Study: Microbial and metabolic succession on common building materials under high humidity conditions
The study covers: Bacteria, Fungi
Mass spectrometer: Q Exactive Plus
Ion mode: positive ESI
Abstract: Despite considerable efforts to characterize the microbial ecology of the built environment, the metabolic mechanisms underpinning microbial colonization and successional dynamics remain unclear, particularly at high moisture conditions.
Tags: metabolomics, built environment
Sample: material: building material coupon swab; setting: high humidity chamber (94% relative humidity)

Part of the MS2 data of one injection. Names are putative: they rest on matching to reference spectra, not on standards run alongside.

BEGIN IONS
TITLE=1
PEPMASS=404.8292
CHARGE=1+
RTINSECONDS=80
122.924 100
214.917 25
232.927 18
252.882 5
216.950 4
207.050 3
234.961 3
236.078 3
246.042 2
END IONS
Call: Not annotated.

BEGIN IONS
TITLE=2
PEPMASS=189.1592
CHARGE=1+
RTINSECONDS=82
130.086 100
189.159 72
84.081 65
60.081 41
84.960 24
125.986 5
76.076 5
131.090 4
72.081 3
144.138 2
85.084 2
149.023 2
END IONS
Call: The precursor loses C3H9N (trimethylamine) to 130.086. Marker ions: 60.081 protonated trimethylamine. [M+H]+ of Nepsilon,nepsilon,nepsilon-trimethyllysine (C9H20N2O2); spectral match. C[N+](C)(C)CCCCC(N)C(=O)[O-] Stereochemistry is not determined.

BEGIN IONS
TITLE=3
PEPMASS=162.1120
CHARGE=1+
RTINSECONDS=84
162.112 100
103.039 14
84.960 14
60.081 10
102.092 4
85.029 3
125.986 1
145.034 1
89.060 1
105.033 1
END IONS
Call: Fragment formulas: 103.039 C4H7O3+, 60.081 C3H10N+. Composition C7H16NO3+; not identified further. Class: Organonitrogen compounds. Confidence 1.00.

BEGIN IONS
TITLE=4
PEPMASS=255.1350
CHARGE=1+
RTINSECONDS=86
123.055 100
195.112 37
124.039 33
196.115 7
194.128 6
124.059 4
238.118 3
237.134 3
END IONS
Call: Not annotated.

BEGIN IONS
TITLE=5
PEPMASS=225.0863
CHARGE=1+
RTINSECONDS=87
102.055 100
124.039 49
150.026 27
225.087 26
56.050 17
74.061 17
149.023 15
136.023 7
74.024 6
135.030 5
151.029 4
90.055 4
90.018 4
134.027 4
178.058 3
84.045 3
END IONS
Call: Fragments: 124.039 C6H6NO2+, 102.055 C4H8NO2+, 74.061 C3H8NO+, 56.050 C3H6N+. Composition C10H13N2O4+; not identified further. Confidence 1.00.
